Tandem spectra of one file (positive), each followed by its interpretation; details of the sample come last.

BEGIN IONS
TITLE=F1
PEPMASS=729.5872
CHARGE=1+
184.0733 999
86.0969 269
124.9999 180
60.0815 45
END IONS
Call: Level 3: SM 36:2;O2 | C41H81N2O6P | [M+H]+. It comes off at 3.9 min.
Fragment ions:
- 184.0733 C5H15NO4P+
- 124.9999 C2H6O4P+
- 86.0969 C5H12N+
- 60.0815 C3H10N+

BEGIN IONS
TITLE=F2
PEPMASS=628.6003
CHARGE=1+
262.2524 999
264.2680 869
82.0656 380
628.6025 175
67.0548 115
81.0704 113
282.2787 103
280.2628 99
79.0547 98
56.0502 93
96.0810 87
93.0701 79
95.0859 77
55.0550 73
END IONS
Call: The ion is C42H78NO2+. It comes off at 4.6 min.
Fragment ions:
- 628.6025 C42H78NO2+ (precursor)
- 282.2787 C18H36NO+
- 280.2628 C18H34NO+
- 264.2680 C18H34N+
- 262.2524 C18H32N+
- 96.0810 C6H10N+
- 95.0859 C7H11+
- 93.0701 C7H9+
- 82.0656 C5H8N+
- 81.0704 C6H9+
- 79.0547 C6H7+
- 67.0548 C5H7+
- 56.0502 C3H6N+
- 55.0550 C4H7+

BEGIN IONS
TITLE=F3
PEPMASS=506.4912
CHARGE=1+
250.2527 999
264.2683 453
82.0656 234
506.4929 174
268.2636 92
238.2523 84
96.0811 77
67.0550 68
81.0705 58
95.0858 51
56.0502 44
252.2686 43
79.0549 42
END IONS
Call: The ion is C33H64NO2+. It comes off at 3.9 min.
Fragment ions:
- 506.4929 C33H64NO2+ (precursor)
- 268.2636 C17H34NO+
- 264.2683 C18H34N+
- 252.2686 C17H34N+
- 250.2527 C17H32N+
- 238.2523 C16H32N+
- 96.0811 C6H10N+
- 95.0858 C7H11+
- 82.0656 C5H8N+
- 81.0705 C6H9+
- 79.0549 C6H7+
- 67.0550 C5H7+
- 56.0502 C3H6N+

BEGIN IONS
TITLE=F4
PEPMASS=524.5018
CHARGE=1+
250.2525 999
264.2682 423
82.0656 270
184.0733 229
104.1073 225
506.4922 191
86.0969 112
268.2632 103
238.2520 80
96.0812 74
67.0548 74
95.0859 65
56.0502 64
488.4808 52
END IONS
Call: Likely formula C33H65NO3 ([M+H]+, ion C33H66NO3+). It comes off at 3.9 min.
Fragment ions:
- 506.4922 C33H64NO2+ (loss of H2O)
- 268.2632 C17H34NO+
- 264.2682 C18H34N+
- 250.2525 C17H32N+
- 104.1073 C5H14NO+
- 96.0812 C6H10N+
- 95.0859 C7H11+
- 86.0969 C5H12N+
- 82.0656 C5H8N+
- 67.0548 C5H7+
- 56.0502 C3H6N+

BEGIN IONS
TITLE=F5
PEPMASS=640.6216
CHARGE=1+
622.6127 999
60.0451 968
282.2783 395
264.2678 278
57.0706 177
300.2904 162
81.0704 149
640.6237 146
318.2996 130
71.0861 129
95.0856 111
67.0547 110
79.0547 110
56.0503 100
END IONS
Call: Likely formula C40H81NO4 ([M+H]+, ion C40H82NO4+). It comes off at 4.7 min.
Fragment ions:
- 640.6237 C40H82NO4+ (precursor)
- 622.6127 C40H80NO3+ (loss of H2O)
- 318.2996 C18H40NO3+
- 300.2904 C18H38NO2+
- 95.0856 C7H11+
- 81.0704 C6H9+
- 79.0547 C6H7+
- 71.0861 C5H11+
- 67.0547 C5H7+
- 60.0451 C2H6NO+
- 57.0706 C4H9+
- 56.0503 C3H6N+

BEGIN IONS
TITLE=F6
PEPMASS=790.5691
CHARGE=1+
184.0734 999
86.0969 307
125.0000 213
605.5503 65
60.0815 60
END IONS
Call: Lipid: PC O-38:7 (C46H80NO7P, [M+H]+). It comes off at 3.9 min.
Fragment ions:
- 605.5503 C39H73O4+
- 184.0734 C5H15NO4P+
- 125.0000 C2H6O4P+
- 86.0969 C5H12N+
- 60.0815 C3H10N+

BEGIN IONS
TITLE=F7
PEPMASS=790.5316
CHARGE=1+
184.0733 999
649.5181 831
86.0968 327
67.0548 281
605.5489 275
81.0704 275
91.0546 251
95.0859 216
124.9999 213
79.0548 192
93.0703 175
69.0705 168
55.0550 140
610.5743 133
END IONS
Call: The ion is C45H77NO8P+. Class: Glycerophospholipids. It comes off at 4.1 min.
Fragment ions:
- 605.5489 C39H73O4+
- 184.0733 C5H15NO4P+
- 124.9999 C2H6O4P+
- 95.0859 C7H11+
- 93.0703 C7H9+
- 91.0546 C7H7+
- 86.0968 C5H12N+
- 81.0704 C6H9+
- 79.0548 C6H7+
- 69.0705 C5H9+
- 67.0548 C5H7+
- 55.0550 C4H7+

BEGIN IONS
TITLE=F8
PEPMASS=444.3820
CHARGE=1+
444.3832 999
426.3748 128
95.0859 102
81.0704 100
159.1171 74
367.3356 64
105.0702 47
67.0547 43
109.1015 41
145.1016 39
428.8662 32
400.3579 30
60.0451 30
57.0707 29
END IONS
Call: The ion is C29H50NO2+. It comes off at 3.9 min.
Fragment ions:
- 444.3832 C29H50NO2+ (precursor)
- 426.3748 C29H48NO+ (loss of H2O)
- 400.3579 C27H46NO+ (loss of C2H4O)
- 367.3356 C27H43+ (loss of C2H7NO2)
- 159.1171 C12H15+
- 145.1016 C11H13+
- 109.1015 C8H13+
- 105.0702 C8H9+
- 95.0859 C7H11+
- 81.0704 C6H9+
- 67.0547 C5H7+
- 60.0451 C2H6NO+
- 57.0707 C4H9+
Ranked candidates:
- CC(=O)NC1CC2C3CCC(C(C)CCCC(C)C)C3(C)CCC2C2(C)CCC(O)CC12O as [M+H-H2O]+ 7%
- CC(=O)NC1C=C2CC(O)CCC2(C)C2CCC3(C)C(C(C)CCCC(C)C)CCC3C12 as [M+H]+ (in silico) 4%
- not listed 89%

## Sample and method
Source: Golden Syrian hamster
Mass spectrometer: Q Exactive Plus
Run details: health: infected with Leishmania donovani; treatment: no antibiotics; material: gut; method: C8 column, positive mode, Q Exactive Plus
Project: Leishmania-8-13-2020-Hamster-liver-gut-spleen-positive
